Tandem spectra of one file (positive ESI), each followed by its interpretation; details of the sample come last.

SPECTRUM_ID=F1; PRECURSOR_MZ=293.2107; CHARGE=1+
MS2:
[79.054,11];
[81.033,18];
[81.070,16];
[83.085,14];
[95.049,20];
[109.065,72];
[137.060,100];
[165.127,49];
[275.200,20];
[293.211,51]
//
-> Ion formula C18H29O3+; adduct and structure open. Estimated probability 0.99. Eluted at 6.6 min.
Assigned peaks: 79.054 C6H7+; 81.033 C5H5O+; 81.070 C6H9+; 83.085 C6H11+; 95.049 C6H7O+; 109.065 C7H9O+; 137.060 C8H9O2+; 165.127 C11H17O+; 275.200 C18H27O2+ (loss of H2O); 293.211 C18H29O3+ (precursor)

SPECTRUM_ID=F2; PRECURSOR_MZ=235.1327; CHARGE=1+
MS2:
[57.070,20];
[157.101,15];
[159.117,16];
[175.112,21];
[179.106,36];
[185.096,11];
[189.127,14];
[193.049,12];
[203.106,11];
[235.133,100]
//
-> Ion formula C14H19O3+; adduct and structure open. Estimated probability 1.00. Eluted at 6.6 min.
Assigned peaks: 57.070 C4H9+; 157.101 C12H13+ (loss of C2H6O3); 159.117 C12H15+ (loss of C2H4O3); 175.112 C12H15O+ (loss of C2H4O2); 179.106 C11H15O2+ (loss of C3H4O); 185.096 C13H13O+ (loss of CH6O2); 189.127 C13H17O+ (loss of CH2O2); 203.106 C13H15O2+ (loss of CH4O); 235.133 C14H19O3+ (precursor)

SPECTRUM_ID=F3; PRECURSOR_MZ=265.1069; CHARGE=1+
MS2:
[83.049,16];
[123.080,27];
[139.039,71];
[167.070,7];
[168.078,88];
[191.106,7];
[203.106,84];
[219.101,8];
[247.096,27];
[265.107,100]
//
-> Ion formula C14H17O5+; adduct and structure open. Estimated probability 1.00. Eluted at 6.6 min.
Assigned peaks: 83.049 C5H7O+; 123.080 C8H11O+; 139.039 C7H7O3+; 167.070 C9H11O3+ (loss of C5H6O2); 168.078 C9H12O3+•; 191.106 C12H15O2+ (loss of C2H2O3); 203.106 C13H15O2+ (loss of CH2O3); 219.101 C13H15O3+ (loss of CH2O2); 247.096 C14H15O4+ (loss of H2O); 265.107 C14H17O5+ (precursor)

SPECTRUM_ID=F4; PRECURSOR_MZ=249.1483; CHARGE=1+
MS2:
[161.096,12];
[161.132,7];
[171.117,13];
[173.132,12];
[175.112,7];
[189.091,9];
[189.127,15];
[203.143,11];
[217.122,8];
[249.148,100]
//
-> Ion formula C15H21O3+; adduct and structure open. Estimated probability 1.00. Eluted at 6.2 min.
Assigned peaks: 161.096 C11H13O+ (loss of C4H8O2); 161.132 C12H17+ (loss of C3H4O3); 171.117 C13H15+ (loss of C2H6O3); 173.132 C13H17+ (loss of C2H4O3); 175.112 C12H15O+ (loss of C3H6O2); 189.091 C12H13O2+ (loss of C3H8O); 189.127 C13H17O+ (loss of C2H4O2); 203.143 C14H19O+ (loss of CH2O2); 217.122 C14H17O2+ (loss of CH4O); 249.148 C15H21O3+ (precursor)

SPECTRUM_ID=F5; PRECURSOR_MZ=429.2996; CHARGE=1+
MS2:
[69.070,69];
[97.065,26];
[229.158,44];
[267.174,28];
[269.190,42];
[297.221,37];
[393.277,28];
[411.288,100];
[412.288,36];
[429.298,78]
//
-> Ion formula C27H41O4+; adduct and structure open. Estimated probability 0.99. Eluted at 6.1 min.
Assigned peaks: 69.070 C5H9+; 97.065 C6H9O+; 229.158 C16H21O+; 267.174 C19H23O+; 269.190 C19H25O+; 297.221 C21H29O+; 393.277 C27H37O2+ (loss of 2 H2O); 411.288 C27H39O3+ (loss of H2O); 429.298 C27H41O4+ (precursor)

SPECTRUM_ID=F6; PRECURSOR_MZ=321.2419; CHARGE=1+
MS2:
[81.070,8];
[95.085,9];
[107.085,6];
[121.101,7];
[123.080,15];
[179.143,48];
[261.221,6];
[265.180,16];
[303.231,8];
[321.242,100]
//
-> Ion formula C20H33O3+; adduct and structure open. Estimated probability 1.00. Eluted at 6.5 min.
Assigned peaks: 81.070 C6H9+; 95.085 C7H11+; 107.085 C8H11+; 123.080 C8H11O+; 179.143 C12H19O+; 261.221 C18H29O+ (loss of C2H4O2); 265.180 C16H25O3+ (loss of C4H8); 303.231 C20H31O2+ (loss of H2O); 321.242 C20H33O3+ (precursor)

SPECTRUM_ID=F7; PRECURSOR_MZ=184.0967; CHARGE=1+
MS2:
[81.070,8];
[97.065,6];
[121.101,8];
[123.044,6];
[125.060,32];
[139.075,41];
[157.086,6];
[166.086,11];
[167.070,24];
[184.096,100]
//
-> Likely formula C9H13NO3 ([M+H]+, ion C9H14NO3+). Estimated probability 0.93. Eluted at 6.5 min.
Assigned peaks: 81.070 C6H9+; 97.065 C6H9O+ (loss of C3H5NO2); 123.044 C7H7O2+ (loss of C2H7NO); 125.060 C7H9O2+ (loss of C2H5NO); 139.075 C8H11O2+ (loss of CH3NO); 157.086 C8H13O3+ (loss of HCN); 166.086 C9H12NO2+ (loss of H2O); 167.070 C9H11O3+ (loss of NH3); 184.096 C9H14NO3+ (precursor)
Candidates for C9H13NO3 [M+H]+, with the chance of each: 0.20 3-Aipta, CC(=O)C1=C(O)C(C(C)C)NC1=O; 0.80 none of these

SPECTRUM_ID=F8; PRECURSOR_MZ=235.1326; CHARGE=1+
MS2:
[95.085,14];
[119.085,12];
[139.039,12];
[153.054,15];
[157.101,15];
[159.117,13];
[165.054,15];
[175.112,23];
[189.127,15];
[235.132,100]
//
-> Ion formula C14H19O3+; adduct and structure open. Estimated probability 1.00. Eluted at 6.4 min.
Assigned peaks: 95.085 C7H11+; 119.085 C9H11+; 139.039 C7H7O3+ (loss of C7H12); 153.054 C8H9O3+ (loss of C6H10); 157.101 C12H13+ (loss of C2H6O3); 159.117 C12H15+ (loss of C2H4O3); 165.054 C9H9O3+ (loss of C5H10); 175.112 C12H15O+ (loss of C2H4O2); 189.127 C13H17O+ (loss of CH2O2); 235.132 C14H19O3+ (precursor)

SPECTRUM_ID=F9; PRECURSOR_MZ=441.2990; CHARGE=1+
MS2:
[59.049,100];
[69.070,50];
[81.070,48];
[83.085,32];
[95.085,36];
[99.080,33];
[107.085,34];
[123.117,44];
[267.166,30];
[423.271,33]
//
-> Ion formula C28H41O4+; adduct and structure open. Estimated probability 0.93. Eluted at 6.2 min.
Assigned peaks: 59.049 C3H7O+; 69.070 C5H9+; 81.070 C6H9+; 83.085 C6H11+; 95.085 C7H11+; 99.080 C6H11O+; 107.085 C8H11+; 123.117 C9H15+

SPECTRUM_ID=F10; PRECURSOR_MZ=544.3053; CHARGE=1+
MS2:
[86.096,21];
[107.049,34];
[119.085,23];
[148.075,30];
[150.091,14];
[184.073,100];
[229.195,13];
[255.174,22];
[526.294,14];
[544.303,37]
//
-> Level 4: C34H42NO5+. Eluted at 6.6 min.
Assigned peaks: 86.096 C5H12N+; 107.049 C7H7O+; 119.085 C9H11+; 148.075 C9H10NO+; 150.091 C9H12NO+; 184.073 C9H12O4+•; 229.195 C17H25+; 255.174 C18H23O+; 526.294 C34H40NO4+ (loss of H2O); 544.303 C34H42NO5+ (precursor)

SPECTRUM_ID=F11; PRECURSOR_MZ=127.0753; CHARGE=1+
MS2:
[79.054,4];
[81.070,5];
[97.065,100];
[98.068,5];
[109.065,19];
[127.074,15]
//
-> Ion formula C7H11O2+; adduct and structure open. Estimated probability 1.00. Eluted at 6.2 min.
Assigned peaks: 79.054 C6H7+ (loss of CH4O2); 81.070 C6H9+ (loss of CH2O2); 97.065 C6H9O+ (loss of CH2O); 109.065 C7H9O+ (loss of H2O); 127.074 C7H11O2+ (precursor)

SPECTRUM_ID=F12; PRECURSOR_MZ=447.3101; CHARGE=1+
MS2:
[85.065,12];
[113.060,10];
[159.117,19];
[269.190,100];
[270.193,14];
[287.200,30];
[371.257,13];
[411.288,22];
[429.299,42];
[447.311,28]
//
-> Ion formula C27H43O5+; adduct and structure open. Class: Steroids and steroid derivatives. Estimated probability 1.00. Eluted at 6.2 min.
Assigned peaks: 85.065 C5H9O+; 113.060 C6H9O2+; 159.117 C12H15+; 269.190 C19H25O+; 287.200 C19H27O2+; 371.257 C24H35O3+ (loss of C3H8O2); 411.288 C27H39O3+ (loss of 2 H2O); 429.299 C27H41O4+ (loss of H2O); 447.311 C27H43O5+ (precursor)

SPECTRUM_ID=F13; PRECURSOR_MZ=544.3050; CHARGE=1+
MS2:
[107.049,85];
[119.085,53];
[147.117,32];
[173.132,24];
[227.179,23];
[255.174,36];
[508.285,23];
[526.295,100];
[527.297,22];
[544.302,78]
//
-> Ion formula C34H42NO5+; adduct and structure open. Estimated probability 0.96. Eluted at 6.1 min.
Assigned peaks: 107.049 C7H7O+; 119.085 C9H11+; 147.117 C11H15+; 173.132 C13H17+; 227.179 C17H23+; 255.174 C18H23O+; 508.285 C34H38NO3+ (loss of 2 H2O); 526.295 C34H40NO4+ (loss of H2O); 544.302 C34H42NO5+ (precursor)

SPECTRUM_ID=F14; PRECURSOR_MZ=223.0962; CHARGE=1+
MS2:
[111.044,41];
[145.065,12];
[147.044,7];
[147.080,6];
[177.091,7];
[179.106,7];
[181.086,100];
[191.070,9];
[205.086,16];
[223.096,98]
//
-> Ion formula C12H15O4+; adduct and structure open. Estimated probability 1.00. Eluted at 6.4 min.
Assigned peaks: 111.044 C6H7O2+; 145.065 C10H9O+ (loss of C2H6O3); 147.044 C9H7O2+ (loss of C3H8O2); 147.080 C10H11O+ (loss of C2H4O3); 177.091 C11H13O2+ (loss of CH2O2); 179.106 C11H15O2+ (loss of CO2); 181.086 C10H13O3+ (loss of C2H2O); 191.070 C11H11O3+ (loss of CH4O); 205.086 C12H13O3+ (loss of H2O); 223.096 C12H15O4+ (precursor)

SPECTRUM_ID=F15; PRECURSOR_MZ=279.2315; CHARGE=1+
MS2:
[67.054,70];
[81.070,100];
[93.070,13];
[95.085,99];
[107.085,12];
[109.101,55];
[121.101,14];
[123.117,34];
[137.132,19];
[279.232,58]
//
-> Ion formula C18H31O2+; adduct and structure open. Class: Fatty Acyls. Estimated probability 1.00. Eluted at 6.5 min.
Assigned peaks: 67.054 C5H7+; 81.070 C6H9+; 93.070 C7H9+; 95.085 C7H11+; 107.085 C8H11+; 109.101 C8H13+; 123.117 C9H15+; 137.132 C10H17+; 279.232 C18H31O2+ (precursor)

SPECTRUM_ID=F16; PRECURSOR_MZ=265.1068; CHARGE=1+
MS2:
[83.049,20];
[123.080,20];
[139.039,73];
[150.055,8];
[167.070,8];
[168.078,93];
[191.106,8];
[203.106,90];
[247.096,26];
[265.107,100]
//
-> Ion formula C14H17O5+; adduct and structure open. Estimated probability 1.00. Eluted at 6.4 min.
Assigned peaks: 83.049 C5H7O+; 123.080 C8H11O+; 139.039 C7H7O3+; 167.070 C9H11O3+ (loss of C5H6O2); 168.078 C9H12O3+•; 191.106 C12H15O2+ (loss of C2H2O3); 203.106 C13H15O2+ (loss of CH2O3); 247.096 C14H15O4+ (loss of H2O); 265.107 C14H17O5+ (precursor)

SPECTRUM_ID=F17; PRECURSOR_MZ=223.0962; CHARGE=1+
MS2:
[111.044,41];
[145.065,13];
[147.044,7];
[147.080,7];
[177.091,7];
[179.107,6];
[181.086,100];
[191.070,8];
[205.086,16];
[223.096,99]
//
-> Ion formula C12H15O4+; adduct and structure open. Estimated probability 1.00. Eluted at 6.3 min.
Assigned peaks: 111.044 C6H7O2+; 145.065 C10H9O+ (loss of C2H6O3); 147.044 C9H7O2+ (loss of C3H8O2); 147.080 C10H11O+ (loss of C2H4O3); 177.091 C11H13O2+ (loss of CH2O2); 179.107 C11H15O2+ (loss of CO2); 181.086 C10H13O3+ (loss of C2H2O); 191.070 C11H11O3+ (loss of CH4O); 205.086 C12H13O3+ (loss of H2O); 223.096 C12H15O4+ (precursor)

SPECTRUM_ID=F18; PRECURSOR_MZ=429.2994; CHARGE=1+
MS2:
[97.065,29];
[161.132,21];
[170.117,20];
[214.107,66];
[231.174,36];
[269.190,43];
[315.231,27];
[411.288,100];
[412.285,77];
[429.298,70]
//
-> Likely formula C27H40O4 ([M+H]+, ion C27H41O4+). Estimated probability 0.93. Eluted at 6.4 min.
Assigned peaks: 97.065 C6H9O+; 161.132 C12H17+; 231.174 C16H23O+; 269.190 C19H25O+; 315.231 C21H31O2+; 411.288 C27H39O3+ (loss of H2O); 429.298 C27H41O4+ (precursor)
Candidates for C27H40O4 [M+H]+, with the chance of each: 0.06 CC1C2C(CC3C4CCC5=CC(=O)CCC5(C)C4CCC32C)OC12CCC(C)(CO)O2 (in silico); 0.04 CC1C2C(CC3C4CC=C5CC(=O)CCC5(C)C4CCC32C)OC12CCC(C)(O)CO2; 0.04 CC(CCC1OC2CC3C4CCC5=CC(=O)CCC5(C)C4CCC3(C)C2C1C)C(=O)O; 0.86 none of these

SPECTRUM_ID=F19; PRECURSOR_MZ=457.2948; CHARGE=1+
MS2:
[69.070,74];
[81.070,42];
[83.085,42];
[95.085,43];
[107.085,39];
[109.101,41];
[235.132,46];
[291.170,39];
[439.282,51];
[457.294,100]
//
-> Ion formula C28H41O5+; adduct and structure open. Estimated probability 0.99. Eluted at 6.2 min.
Assigned peaks: 69.070 C5H9+; 81.070 C6H9+; 83.085 C6H11+; 95.085 C7H11+; 107.085 C8H11+; 109.101 C8H13+; 235.132 C14H19O3+; 457.294 C28H41O5+ (precursor)

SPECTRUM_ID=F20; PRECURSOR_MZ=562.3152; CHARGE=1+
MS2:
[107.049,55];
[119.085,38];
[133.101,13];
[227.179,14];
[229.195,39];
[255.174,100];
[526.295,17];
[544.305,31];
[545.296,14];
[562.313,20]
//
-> Ion formula probably C34H44NO6+. Estimated probability 0.60. Eluted at 6.6 min.
Assigned peaks: 107.049 C7H7O+; 119.085 C9H11+; 133.101 C10H13+; 227.179 C17H23+; 229.195 C17H25+; 255.174 C18H23O+; 526.295 C34H40NO4+ (loss of 2 H2O); 544.305 C34H42NO5+ (loss of H2O); 562.313 C34H44NO6+ (precursor)

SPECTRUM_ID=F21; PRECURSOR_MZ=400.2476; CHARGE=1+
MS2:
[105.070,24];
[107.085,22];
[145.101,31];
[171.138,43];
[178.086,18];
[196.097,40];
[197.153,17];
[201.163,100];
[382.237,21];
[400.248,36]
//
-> C24H33NO4, [M+H]+: Altersetin or an isomer (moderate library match). CC=CC=CC1C=CC2CC(C)CCC2C1(C)C(O)=C1C(=O)C(C(C)O)N=C1O Alternative with the same formula: CC=CC=CC1C=CC2CC(C)CCC2C1(C)C(=O)c1c(O)[nH]c(C(C)O)c1O. Compound class: Organoheterocyclic compounds > Pyrrolines. Eluted at 6.6 min.
Assigned peaks: 105.070 C8H9+; 107.085 C8H11+; 145.101 C11H13+; 178.086 C10H12NO2+; 196.097 C10H14NO3+; 201.163 C15H21+; 382.237 C24H32NO3+ (loss of H2O); 400.248 C24H34NO4+ (precursor)

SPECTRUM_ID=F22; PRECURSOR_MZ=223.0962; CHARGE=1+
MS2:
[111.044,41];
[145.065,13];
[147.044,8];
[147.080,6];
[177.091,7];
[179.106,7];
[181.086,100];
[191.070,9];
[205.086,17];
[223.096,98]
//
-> Ion formula C12H15O4+; adduct and structure open. Estimated probability 1.00. Eluted at 6.6 min.
Assigned peaks: 111.044 C6H7O2+; 145.065 C10H9O+ (loss of C2H6O3); 147.044 C9H7O2+ (loss of C3H8O2); 147.080 C10H11O+ (loss of C2H4O3); 177.091 C11H13O2+ (loss of CH2O2); 179.106 C11H15O2+ (loss of CO2); 181.086 C10H13O3+ (loss of C2H2O); 191.070 C11H11O3+ (loss of CH4O); 205.086 C12H13O3+ (loss of H2O); 223.096 C12H15O4+ (precursor)

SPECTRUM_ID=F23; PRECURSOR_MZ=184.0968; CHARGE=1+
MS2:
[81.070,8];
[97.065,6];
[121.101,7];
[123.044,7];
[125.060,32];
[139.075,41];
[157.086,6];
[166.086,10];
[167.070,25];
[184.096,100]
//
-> Likely formula C9H13NO3 ([M+H]+, ion C9H14NO3+). Estimated probability 0.93. Eluted at 6.3 min.
Assigned peaks: 81.070 C6H9+; 97.065 C6H9O+ (loss of C3H5NO2); 123.044 C7H7O2+ (loss of C2H7NO); 125.060 C7H9O2+ (loss of C2H5NO); 139.075 C8H11O2+ (loss of CH3NO); 157.086 C8H13O3+ (loss of HCN); 166.086 C9H12NO2+ (loss of H2O); 167.070 C9H11O3+ (loss of NH3); 184.096 C9H14NO3+ (precursor)
Candidates for C9H13NO3 [M+H]+, with the chance of each: 0.20 3-Aipta, CC(=O)C1=C(O)C(C(C)C)NC1=O; 0.80 none of these

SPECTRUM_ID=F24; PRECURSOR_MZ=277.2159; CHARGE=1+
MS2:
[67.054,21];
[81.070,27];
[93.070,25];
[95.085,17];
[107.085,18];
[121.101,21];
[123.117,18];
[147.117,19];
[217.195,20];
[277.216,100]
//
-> Ion formula C18H29O2+; adduct and structure open. Class: Fatty Acyls. Estimated probability 1.00. Eluted at 6.1 min.
Assigned peaks: 67.054 C5H7+; 81.070 C6H9+; 93.070 C7H9+; 95.085 C7H11+; 107.085 C8H11+; 123.117 C9H15+; 147.117 C11H15+; 217.195 C16H25+ (loss of C2H4O2); 277.216 C18H29O2+ (precursor)

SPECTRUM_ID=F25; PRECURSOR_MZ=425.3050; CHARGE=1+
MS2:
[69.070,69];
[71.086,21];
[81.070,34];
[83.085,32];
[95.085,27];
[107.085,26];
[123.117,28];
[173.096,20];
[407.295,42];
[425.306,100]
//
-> Ion formula C28H41O3+; adduct and structure open. Class: Steroids and steroid derivatives. Estimated probability 1.00. Eluted at 6.5 min.
Assigned peaks: 69.070 C5H9+; 71.086 C5H11+; 81.070 C6H9+; 83.085 C6H11+; 95.085 C7H11+; 107.085 C8H11+; 123.117 C9H15+; 173.096 C12H13O+; 407.295 C28H39O2+ (loss of H2O); 425.306 C28H41O3+ (precursor)

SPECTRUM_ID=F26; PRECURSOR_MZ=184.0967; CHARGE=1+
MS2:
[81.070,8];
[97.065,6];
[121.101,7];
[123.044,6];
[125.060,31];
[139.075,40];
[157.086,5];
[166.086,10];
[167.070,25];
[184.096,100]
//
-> Likely formula C9H13NO3 ([M+H]+, ion C9H14NO3+). Estimated probability 0.93. Eluted at 6.1 min.
Assigned peaks: 81.070 C6H9+; 97.065 C6H9O+ (loss of C3H5NO2); 123.044 C7H7O2+ (loss of C2H7NO); 125.060 C7H9O2+ (loss of C2H5NO); 139.075 C8H11O2+ (loss of CH3NO); 157.086 C8H13O3+ (loss of HCN); 166.086 C9H12NO2+ (loss of H2O); 167.070 C9H11O3+ (loss of NH3); 184.096 C9H14NO3+ (precursor)
Candidates for C9H13NO3 [M+H]+, with the chance of each: 0.20 3-Aipta, CC(=O)C1=C(O)C(C(C)C)NC1=O; 0.80 none of these

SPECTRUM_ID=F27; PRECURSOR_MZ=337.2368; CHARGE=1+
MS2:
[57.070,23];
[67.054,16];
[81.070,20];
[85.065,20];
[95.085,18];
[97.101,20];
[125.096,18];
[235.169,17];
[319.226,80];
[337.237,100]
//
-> Likely formula C20H32O4 ([M+H]+, ion C20H33O4+). Estimated probability 0.76. Eluted at 6.2 min.
Assigned peaks: 57.070 C4H9+; 67.054 C5H7+; 81.070 C6H9+; 85.065 C5H9O+; 95.085 C7H11+; 97.101 C7H13+; 125.096 C8H13O+; 235.169 C15H23O2+; 319.226 C20H31O3+ (loss of H2O); 337.237 C20H33O4+ (precursor)

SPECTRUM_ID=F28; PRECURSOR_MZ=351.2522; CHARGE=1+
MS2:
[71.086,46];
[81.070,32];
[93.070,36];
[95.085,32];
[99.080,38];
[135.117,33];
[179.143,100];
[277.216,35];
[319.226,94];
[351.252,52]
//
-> Ion formula C21H35O4+; adduct and structure open. Estimated probability 1.00. Eluted at 6.2 min.
Assigned peaks: 71.086 C5H11+; 81.070 C6H9+; 93.070 C7H9+; 95.085 C7H11+; 99.080 C6H11O+; 135.117 C10H15+; 179.143 C12H19O+; 277.216 C18H29O2+ (loss of C3H6O2); 319.226 C20H31O3+ (loss of CH4O); 351.252 C21H35O4+ (precursor)

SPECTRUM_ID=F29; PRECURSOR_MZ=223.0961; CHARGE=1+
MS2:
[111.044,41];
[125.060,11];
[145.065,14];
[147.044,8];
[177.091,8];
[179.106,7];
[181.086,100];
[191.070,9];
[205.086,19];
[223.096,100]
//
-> Ion formula C12H15O4+; adduct and structure open. Estimated probability 1.00. Eluted at 6.1 min.
Assigned peaks: 111.044 C6H7O2+; 125.060 C7H9O2+ (loss of C5H6O2); 145.065 C10H9O+ (loss of C2H6O3); 147.044 C9H7O2+ (loss of C3H8O2); 177.091 C11H13O2+ (loss of CH2O2); 179.106 C11H15O2+ (loss of CO2); 181.086 C10H13O3+ (loss of C2H2O); 191.070 C11H11O3+ (loss of CH4O); 205.086 C12H13O3+ (loss of H2O); 223.096 C12H15O4+ (precursor)

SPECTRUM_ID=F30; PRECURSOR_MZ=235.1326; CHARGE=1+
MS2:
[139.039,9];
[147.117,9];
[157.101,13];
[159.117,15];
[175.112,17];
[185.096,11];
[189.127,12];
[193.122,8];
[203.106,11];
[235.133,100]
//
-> Ion formula C14H19O3+; adduct and structure open. Class: Pyrans. Estimated probability 1.00. Eluted at 6.1 min.
Assigned peaks: 139.039 C7H7O3+ (loss of C7H12); 147.117 C11H15+ (loss of C3H4O3); 157.101 C12H13+ (loss of C2H6O3); 159.117 C12H15+ (loss of C2H4O3); 175.112 C12H15O+ (loss of C2H4O2); 185.096 C13H13O+ (loss of CH6O2); 189.127 C13H17O+ (loss of CH2O2); 193.122 C12H17O2+ (loss of C2H2O); 203.106 C13H15O2+ (loss of CH4O); 235.133 C14H19O3+ (precursor)

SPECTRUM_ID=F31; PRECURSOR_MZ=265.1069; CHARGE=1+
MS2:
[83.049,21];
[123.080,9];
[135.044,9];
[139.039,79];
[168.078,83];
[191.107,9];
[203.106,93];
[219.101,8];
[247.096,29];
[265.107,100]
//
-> Ion formula C14H17O5+; adduct and structure open. Estimated probability 1.00. Eluted at 6.3 min.
Assigned peaks: 83.049 C5H7O+; 123.080 C8H11O+; 135.044 C8H7O2+; 139.039 C7H7O3+; 168.078 C9H12O3+•; 191.107 C12H15O2+ (loss of C2H2O3); 203.106 C13H15O2+ (loss of CH2O3); 219.101 C13H15O3+ (loss of CH2O2); 247.096 C14H15O4+ (loss of H2O); 265.107 C14H17O5+ (precursor)

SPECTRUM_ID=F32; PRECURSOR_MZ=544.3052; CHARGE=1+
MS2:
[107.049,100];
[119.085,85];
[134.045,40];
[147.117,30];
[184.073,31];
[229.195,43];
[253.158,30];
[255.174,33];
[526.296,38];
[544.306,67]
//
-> Precursor ion composition C34H42NO5+; no structure assigned. Eluted at 6.3 min.
Assigned peaks: 107.049 C7H7O+; 119.085 C9H11+; 134.045 C4H8NO4+; 147.117 C11H15+; 184.073 C9H12O4+•; 229.195 C17H25+; 253.158 C18H21O+; 255.174 C18H23O+; 526.296 C34H40NO4+ (loss of H2O); 544.306 C34H42NO5+ (precursor)

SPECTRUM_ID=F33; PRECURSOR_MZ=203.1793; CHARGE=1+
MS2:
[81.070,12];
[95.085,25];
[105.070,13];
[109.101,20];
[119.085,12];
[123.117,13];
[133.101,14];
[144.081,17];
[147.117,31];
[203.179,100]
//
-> Ion formula C15H23+; adduct and structure open. Estimated probability 1.00. Eluted at 6.5 min.
Assigned peaks: 81.070 C6H9+; 95.085 C7H11+; 105.070 C8H9+ (loss of C7H14); 109.101 C8H13+ (loss of C7H10); 119.085 C9H11+ (loss of C6H12); 123.117 C9H15+ (loss of C6H8); 133.101 C10H13+ (loss of C5H10); 147.117 C11H15+ (loss of C4H8); 203.179 C15H23+ (precursor)

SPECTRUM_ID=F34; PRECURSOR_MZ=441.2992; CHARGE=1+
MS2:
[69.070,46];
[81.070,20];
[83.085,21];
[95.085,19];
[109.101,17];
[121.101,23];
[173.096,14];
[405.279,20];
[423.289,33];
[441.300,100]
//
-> Ion formula C28H41O4+; adduct and structure open. Estimated probability 0.99. Eluted at 6.4 min.
Assigned peaks: 69.070 C5H9+; 81.070 C6H9+; 83.085 C6H11+; 95.085 C7H11+; 109.101 C8H13+; 173.096 C12H13O+; 405.279 C28H37O2+ (loss of 2 H2O); 423.289 C28H39O3+ (loss of H2O); 441.300 C28H41O4+ (precursor)

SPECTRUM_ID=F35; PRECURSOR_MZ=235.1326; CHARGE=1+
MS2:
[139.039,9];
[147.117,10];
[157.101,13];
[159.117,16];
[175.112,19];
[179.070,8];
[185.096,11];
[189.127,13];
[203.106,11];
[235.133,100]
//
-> Ion formula C14H19O3+; adduct and structure open. Class: Pyrans. Estimated probability 1.00. Eluted at 6.2 min.
Assigned peaks: 139.039 C7H7O3+ (loss of C7H12); 147.117 C11H15+ (loss of C3H4O3); 157.101 C12H13+ (loss of C2H6O3); 159.117 C12H15+ (loss of C2H4O3); 175.112 C12H15O+ (loss of C2H4O2); 179.070 C10H11O3+ (loss of C4H8); 185.096 C13H13O+ (loss of CH6O2); 189.127 C13H17O+ (loss of CH2O2); 203.106 C13H15O2+ (loss of CH4O); 235.133 C14H19O3+ (precursor)

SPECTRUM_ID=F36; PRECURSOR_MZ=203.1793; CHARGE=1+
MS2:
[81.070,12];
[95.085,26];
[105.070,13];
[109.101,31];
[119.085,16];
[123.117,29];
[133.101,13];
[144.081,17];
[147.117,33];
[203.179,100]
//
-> Ion formula C15H23+; adduct and structure open. Estimated probability 1.00. Eluted at 6.3 min.
Assigned peaks: 81.070 C6H9+; 95.085 C7H11+; 105.070 C8H9+ (loss of C7H14); 109.101 C8H13+ (loss of C7H10); 119.085 C9H11+ (loss of C6H12); 123.117 C9H15+ (loss of C6H8); 133.101 C10H13+ (loss of C5H10); 147.117 C11H15+ (loss of C4H8); 203.179 C15H23+ (precursor)

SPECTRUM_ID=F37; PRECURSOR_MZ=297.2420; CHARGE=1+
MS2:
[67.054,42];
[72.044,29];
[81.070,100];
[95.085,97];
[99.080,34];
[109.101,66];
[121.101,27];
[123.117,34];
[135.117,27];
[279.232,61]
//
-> Ion formula C18H33O3+; adduct and structure open. Estimated probability 1.00. Eluted at 6.2 min.
Assigned peaks: 67.054 C5H7+; 81.070 C6H9+; 95.085 C7H11+; 99.080 C6H11O+; 109.101 C8H13+; 123.117 C9H15+; 135.117 C10H15+; 279.232 C18H31O2+ (loss of H2O)

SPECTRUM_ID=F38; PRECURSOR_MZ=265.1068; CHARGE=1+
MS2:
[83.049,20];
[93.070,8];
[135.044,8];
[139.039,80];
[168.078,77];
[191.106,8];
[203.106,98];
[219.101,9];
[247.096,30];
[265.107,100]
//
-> Ion formula C14H17O5+; adduct and structure open. Estimated probability 1.00. Eluted at 6.1 min.
Assigned peaks: 83.049 C5H7O+; 93.070 C7H9+; 135.044 C8H7O2+; 139.039 C7H7O3+; 168.078 C9H12O3+•; 191.106 C12H15O2+ (loss of C2H2O3); 203.106 C13H15O2+ (loss of CH2O3); 219.101 C13H15O3+ (loss of CH2O2); 247.096 C14H15O4+ (loss of H2O); 265.107 C14H17O5+ (precursor)

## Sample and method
Organism or sample type: Alternaria
Instrument: Q Exactive
Time: 3 weeks
Extract: ethyl acetate
Material: fungal culture extract
Method: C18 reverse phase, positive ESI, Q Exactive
Study: Chemical and Genetic Fungal Diversity
Keywords: LCMS, ALTERNARIA
